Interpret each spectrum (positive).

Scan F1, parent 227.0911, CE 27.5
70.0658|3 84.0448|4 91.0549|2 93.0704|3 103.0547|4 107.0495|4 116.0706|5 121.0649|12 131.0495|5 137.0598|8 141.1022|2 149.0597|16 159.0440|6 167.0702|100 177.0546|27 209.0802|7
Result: Fragment formulas: 177.0546 C10H9O3+, 167.0702 C9H11O3+, 149.0597 C9H9O2+. Likely formula C11H14O5 ([M+H]+, ion C11H15O5+). (p = 0.97).

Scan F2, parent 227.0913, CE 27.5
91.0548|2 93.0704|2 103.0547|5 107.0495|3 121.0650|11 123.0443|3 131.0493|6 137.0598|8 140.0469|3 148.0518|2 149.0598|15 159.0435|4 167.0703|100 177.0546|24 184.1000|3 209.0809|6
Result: Main product ions: 209.0809 C11H13O4+, 177.0546 C10H9O3+, 167.0703 C9H11O3+, 149.0598 C9H9O2+, 137.0598 C8H9O2+, 121.0650 C8H9O+. Ion formula C11H15O5+; adduct and structure open. (p = 1.00).

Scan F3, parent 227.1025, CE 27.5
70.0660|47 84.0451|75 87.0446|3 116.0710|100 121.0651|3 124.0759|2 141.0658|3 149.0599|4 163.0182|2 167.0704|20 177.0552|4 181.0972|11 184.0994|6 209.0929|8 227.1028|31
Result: Diagnostic: 70.0660 pyrrolinium (proline/pyrrolidine immonium). Neutral formula C10H14N2O4 ([M+H]+); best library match PyroGlu-Pro, SMILES N1C(=O)CCC1C(=O)N1CCCC1C(=O)O.

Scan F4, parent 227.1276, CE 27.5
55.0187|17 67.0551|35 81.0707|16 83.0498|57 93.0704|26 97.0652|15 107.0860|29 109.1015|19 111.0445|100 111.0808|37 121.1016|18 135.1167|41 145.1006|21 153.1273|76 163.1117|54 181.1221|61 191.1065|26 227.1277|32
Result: Main product ions: 153.1273 C10H17O+, 111.0445 C6H7O2+. Likely formula C12H18O4 ([M+H]+, ion C12H19O4+). (p = 0.84).

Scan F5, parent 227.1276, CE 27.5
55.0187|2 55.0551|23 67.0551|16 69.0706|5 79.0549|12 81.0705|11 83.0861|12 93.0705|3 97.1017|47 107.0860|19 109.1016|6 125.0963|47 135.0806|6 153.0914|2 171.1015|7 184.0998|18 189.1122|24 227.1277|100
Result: Assigned ions: 125.0963 C8H13O+, 97.1017 C7H13+. Ion formula C12H19O4+; adduct and structure open. (p = 1.00).

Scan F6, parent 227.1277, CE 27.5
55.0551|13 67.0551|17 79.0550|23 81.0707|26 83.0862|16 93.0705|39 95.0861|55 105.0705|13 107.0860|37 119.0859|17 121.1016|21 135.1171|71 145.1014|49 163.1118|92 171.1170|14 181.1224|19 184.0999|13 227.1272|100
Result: Fragments: 163.1118 C11H15O+, 145.1014 C11H13+, 135.1171 C10H15+, 107.0860 C8H11+, 95.0861 C7H11+, 93.0705 C7H9+. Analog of FA 12:2;O2; mass difference -2.0157, -H2. Ion C12H19O4+, neutral C12H18O4. The formula is firmer than the structure.

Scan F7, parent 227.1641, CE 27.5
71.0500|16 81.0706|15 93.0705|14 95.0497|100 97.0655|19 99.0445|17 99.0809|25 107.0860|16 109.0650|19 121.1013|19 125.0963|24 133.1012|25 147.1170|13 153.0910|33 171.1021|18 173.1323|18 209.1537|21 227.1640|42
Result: Main product ions: 209.1537 C13H21O2+, 153.0910 C9H13O2+, 133.1012 C10H13+, 125.0963 C8H13O+, 99.0809 C6H11O+, 95.0497 C6H7O+. Likely formula C13H22O3 ([M+H]+, ion C13H23O3+). (p = 0.92).

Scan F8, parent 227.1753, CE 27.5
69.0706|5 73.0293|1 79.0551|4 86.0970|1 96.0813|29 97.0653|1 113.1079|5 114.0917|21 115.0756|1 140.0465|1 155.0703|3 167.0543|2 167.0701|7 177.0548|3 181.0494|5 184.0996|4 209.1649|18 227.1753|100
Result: Fragments: 209.1649 C12H21N2O+, 114.0917 C6H12NO+, 113.1079 C6H13N2+, 96.0813 C6H10N+. Ion formula C12H23N2O2+; adduct and structure open. (p = 0.99).

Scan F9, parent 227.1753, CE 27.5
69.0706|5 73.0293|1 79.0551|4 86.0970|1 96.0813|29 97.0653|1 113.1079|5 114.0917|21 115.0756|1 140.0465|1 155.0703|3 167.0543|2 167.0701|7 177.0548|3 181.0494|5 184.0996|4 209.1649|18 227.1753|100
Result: Peaks explained: 114.0917 C6H12NO+, 96.0813 C6H10N+. Ion formula C12H23N2O2+; adduct and structure open. (p = 0.99).

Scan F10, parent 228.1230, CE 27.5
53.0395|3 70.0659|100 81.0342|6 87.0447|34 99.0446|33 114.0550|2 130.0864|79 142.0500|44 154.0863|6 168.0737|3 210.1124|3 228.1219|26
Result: Fragment formulas: 130.0864 C6H12NO2+, 70.0659 C4H8N+. Likely formula C11H17NO4 ([M+H]+, ion C11H18NO4+). Class: Carboxylic acids and derivatives. (p = 0.95).

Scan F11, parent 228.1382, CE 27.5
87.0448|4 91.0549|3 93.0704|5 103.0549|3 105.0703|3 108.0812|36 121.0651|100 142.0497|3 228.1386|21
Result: Fragments: 121.0651 C8H9O+, 108.0812 C7H10N+. Likely formula C15H17NO ([M+H]+, ion C15H18NO+). (p = 0.74).

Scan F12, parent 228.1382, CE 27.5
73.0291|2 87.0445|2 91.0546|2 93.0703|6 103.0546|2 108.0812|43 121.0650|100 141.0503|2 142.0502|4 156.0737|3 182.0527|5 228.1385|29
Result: Peaks explained: 121.0650 C8H9O+, 108.0812 C7H10N+, 93.0703 C7H9+. Ion formula C15H18NO+; adduct and structure open. (p = 1.00).

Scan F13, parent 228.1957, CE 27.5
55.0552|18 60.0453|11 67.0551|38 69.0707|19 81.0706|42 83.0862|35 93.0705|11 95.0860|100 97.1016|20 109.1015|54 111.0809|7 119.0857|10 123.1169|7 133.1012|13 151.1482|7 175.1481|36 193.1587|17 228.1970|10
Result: Fragments: 109.1015 C8H13+, 95.0860 C7H11+. Ion formula C13H26NO2+; adduct and structure open. (p = 0.96).

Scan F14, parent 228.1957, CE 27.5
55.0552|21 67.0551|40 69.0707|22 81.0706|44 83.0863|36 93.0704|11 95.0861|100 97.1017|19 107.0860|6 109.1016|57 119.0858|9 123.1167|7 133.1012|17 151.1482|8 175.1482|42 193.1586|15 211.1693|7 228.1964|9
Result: Fragment formulas: 109.1016 C8H13+, 95.0861 C7H11+, 81.0706 C6H9+. Ion formula C13H26NO2+; adduct and structure open. (p = 1.00).

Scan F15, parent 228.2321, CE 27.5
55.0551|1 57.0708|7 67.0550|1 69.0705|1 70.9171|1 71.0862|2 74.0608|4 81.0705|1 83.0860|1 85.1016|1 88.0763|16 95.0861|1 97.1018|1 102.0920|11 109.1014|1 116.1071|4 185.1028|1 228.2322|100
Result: Tetradecanamide, CCCCCCCCCCCCCC(N)=O or a close isomer (C14H29NO, [M+H]+). Class: Fatty Acyls. (p = 0.93).
Candidates for C14H29NO [M+H]+, with the chance of each: Tetradecanamide, CCCCCCCCCCCCCC(N)=O: 0.93 | not listed: 0.07

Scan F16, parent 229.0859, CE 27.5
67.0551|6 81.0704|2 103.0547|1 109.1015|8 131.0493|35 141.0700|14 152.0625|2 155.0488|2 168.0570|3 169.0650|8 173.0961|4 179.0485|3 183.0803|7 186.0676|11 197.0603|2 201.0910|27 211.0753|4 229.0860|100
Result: Losses: CO (carbon monoxide) to 201.0910. Desmethoxyyangonin, C14H12O3, [M+H]+, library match (level 2). SMILES c1ccccc1C=Cc1cc(OC)cc(=O)o1 Regioisomers cannot be ruled out by MS2.

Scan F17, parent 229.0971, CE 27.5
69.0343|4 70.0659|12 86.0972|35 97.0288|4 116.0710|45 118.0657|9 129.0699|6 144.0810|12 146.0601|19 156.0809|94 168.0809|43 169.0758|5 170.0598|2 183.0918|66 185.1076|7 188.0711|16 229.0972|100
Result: Main product ions: 188.0711 C11H10NO2+, 183.0918 C12H11N2+, 168.0809 C12H10N+, 156.0809 C11H10N+, 146.0601 C9H8NO+, 70.0659 C4H8N+. Ion formula C13H13N2O2+; adduct and structure open. (p = 1.00).

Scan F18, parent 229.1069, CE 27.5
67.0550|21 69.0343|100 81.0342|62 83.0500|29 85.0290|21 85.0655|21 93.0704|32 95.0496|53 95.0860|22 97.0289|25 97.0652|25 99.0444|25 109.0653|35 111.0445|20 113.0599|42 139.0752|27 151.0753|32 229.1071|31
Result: Fragment formulas: 113.0599 C6H9O2+, 109.0653 C7H9O+, 95.0496 C6H7O+, 93.0704 C7H9+, 81.0342 C5H5O+, 69.0343 C4H5O+. Ion formula C11H17O5+; adduct and structure open. (p = 0.99).

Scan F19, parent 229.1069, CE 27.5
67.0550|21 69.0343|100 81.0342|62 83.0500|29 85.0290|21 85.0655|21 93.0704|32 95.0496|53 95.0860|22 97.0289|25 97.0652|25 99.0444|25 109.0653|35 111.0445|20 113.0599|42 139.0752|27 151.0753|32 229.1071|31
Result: Assigned ions: 95.0496 C6H7O+, 81.0342 C5H5O+, 69.0343 C4H5O+. Ion formula C11H17O5+; adduct and structure open. (p = 0.99).

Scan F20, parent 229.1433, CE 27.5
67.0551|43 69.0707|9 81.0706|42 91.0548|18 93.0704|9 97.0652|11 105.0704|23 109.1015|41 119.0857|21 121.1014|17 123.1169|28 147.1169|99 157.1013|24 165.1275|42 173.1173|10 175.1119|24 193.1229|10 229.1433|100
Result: Fragments: 147.1169 C11H15+, 81.0706 C6H9+, 67.0551 C5H7+. FA 12:2;O2, C12H20O4, [M+H]+ (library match). Only the carbons, unsaturation and extra oxygens of the chain are known. Belongs to fatty acid.

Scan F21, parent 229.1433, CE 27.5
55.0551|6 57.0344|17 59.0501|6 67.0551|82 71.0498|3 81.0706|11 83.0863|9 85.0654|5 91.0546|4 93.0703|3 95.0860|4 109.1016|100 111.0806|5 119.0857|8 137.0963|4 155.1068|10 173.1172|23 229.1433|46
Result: Assigned ions: 173.1172 C9H17O3+, 155.1068 C9H15O2+, 109.1016 C8H13+, 81.0706 C6H9+, 67.0551 C5H7+, 57.0344 C3H5O+. Likely formula C12H20O4 ([M+H]+, ion C12H21O4+). (p = 0.96).

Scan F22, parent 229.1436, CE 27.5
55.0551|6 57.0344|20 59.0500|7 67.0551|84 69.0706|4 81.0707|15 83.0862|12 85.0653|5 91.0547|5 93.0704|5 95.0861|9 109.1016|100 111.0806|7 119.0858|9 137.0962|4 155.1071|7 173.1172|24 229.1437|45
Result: Fragment formulas: 109.1016 C8H13+, 67.0551 C5H7+. Likely formula C12H20O4 ([M+H]+, ion C12H21O4+). (p = 0.96).

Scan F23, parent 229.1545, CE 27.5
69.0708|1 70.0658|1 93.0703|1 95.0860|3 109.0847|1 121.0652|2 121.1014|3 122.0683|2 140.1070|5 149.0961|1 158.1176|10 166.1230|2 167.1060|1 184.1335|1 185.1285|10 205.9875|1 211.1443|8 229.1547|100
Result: Assigned ions: 211.1443 C11H19N2O2+, 185.1285 C9H17N2O2+, 158.1176 C8H16NO2+, 140.1070 C8H14NO+, 121.1014 C9H13+, 95.0860 C7H11+. Likely formula C11H20N2O3 ([M+H]+, ion C11H21N2O3+). (p = 0.84).

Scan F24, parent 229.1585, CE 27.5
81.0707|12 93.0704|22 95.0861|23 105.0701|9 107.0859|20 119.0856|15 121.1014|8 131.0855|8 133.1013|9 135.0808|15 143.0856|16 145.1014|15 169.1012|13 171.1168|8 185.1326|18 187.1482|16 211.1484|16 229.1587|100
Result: Fragment formulas: 211.1484 C16H19+, 187.1482 C14H19+, 185.1326 C14H17+, 107.0859 C8H11+, 95.0861 C7H11+, 93.0704 C7H9+. Ion formula C16H21O+; adduct and structure open. (p = 0.99).
Candidates for C16H22O2 [M+H-H2O]+, with the chance of each: alpha-Amylcinnamyl acetate, CCCCCC(=Cc1ccccc1)COC(C)=O: 0.04 | O=C(O)CC1C2CC3C4CC5CC3C1C(C5)C4C2: 0.03 | CC(=O)C1CCC2C(CCC3=CC(=O)CCC32)C1: 0.03 | not listed: 0.90

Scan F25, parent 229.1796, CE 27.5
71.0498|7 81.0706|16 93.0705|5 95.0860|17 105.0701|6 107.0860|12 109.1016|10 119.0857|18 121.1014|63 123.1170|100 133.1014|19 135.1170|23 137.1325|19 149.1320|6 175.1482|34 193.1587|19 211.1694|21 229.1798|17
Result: Assigned ions: 211.1694 C13H23O2+, 175.1482 C13H19+, 135.1170 C10H15+, 133.1014 C10H13+, 123.1170 C9H15+, 121.1014 C9H13+. Likely formula C13H24O3 ([M+H]+, ion C13H25O3+). (p = 0.95).

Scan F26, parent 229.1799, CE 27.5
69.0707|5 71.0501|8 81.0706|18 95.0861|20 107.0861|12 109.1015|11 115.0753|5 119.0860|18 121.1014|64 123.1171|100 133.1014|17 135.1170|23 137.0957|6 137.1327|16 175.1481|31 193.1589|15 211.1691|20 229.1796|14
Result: Fragments: 123.1171 C9H15+, 121.1014 C9H13+. Ion formula C13H25O3+; adduct and structure open. (p = 1.00).

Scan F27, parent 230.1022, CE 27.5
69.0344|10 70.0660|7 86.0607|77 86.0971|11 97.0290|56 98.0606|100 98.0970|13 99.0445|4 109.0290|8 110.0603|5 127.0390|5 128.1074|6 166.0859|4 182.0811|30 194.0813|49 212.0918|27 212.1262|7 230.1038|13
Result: Fragments: 212.0918 C10H14NO4+, 194.0813 C10H12NO3+, 182.0811 C9H12NO3+, 98.0606 C5H8NO+, 97.0290 C5H5O2+, 86.0607 C4H8NO+. Ion formula C10H16NO5+; adduct and structure open. (p = 1.00).
Candidates for C10H17NO6 [M+H-H2O]+, with the chance of each: 1-[(2,3,4,5-tetrahydroxyoxan-2-yl)methyl]pyrrolidin-2-one, O=C1CCCN1CC1(O)OCC(O)C(O)C1O: 0.21 | O=C1CCCN1CC1(O)OC(CO)C(O)C1O (in silico): 0.08 | not listed: 0.71

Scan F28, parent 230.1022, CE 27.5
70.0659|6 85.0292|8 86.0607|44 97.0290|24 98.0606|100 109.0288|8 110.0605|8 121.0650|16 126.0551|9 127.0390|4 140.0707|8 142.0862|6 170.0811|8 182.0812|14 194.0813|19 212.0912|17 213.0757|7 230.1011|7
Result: Peaks explained: 98.0606 C5H8NO+, 86.0607 C4H8NO+. Ion formula C10H16NO5+; adduct and structure open. (p = 1.00).
Candidates for C10H17NO6 [M+H-H2O]+, with the chance of each: 1-[(2,3,4,5-tetrahydroxyoxan-2-yl)methyl]pyrrolidin-2-one, O=C1CCCN1CC1(O)OCC(O)C(O)C1O: 0.21 | O=C1CCCN1CC1(O)OC(CO)C(O)C1O (in silico): 0.08 | not listed: 0.71

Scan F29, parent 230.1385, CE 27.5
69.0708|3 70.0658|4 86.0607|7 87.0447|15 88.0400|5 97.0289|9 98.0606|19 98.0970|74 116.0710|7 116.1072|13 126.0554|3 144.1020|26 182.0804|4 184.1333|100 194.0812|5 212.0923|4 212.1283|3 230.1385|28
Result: Fragment formulas: 184.1333 C10H18NO2+, 144.1020 C7H14NO2+, 98.0970 C6H12N+. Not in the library, but it fragments like 3-hydroxybutyroyl 2-aminopentanoic acid (CCCC(NC(=O)CC(C)O)C(=O)O) offset by +26.0157 = +C2H2. Formula C11H19NO4, [M+H]+. The link is tentative.

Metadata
Study organism: Coptis chinensis
MS platform: Q Exactive
Study: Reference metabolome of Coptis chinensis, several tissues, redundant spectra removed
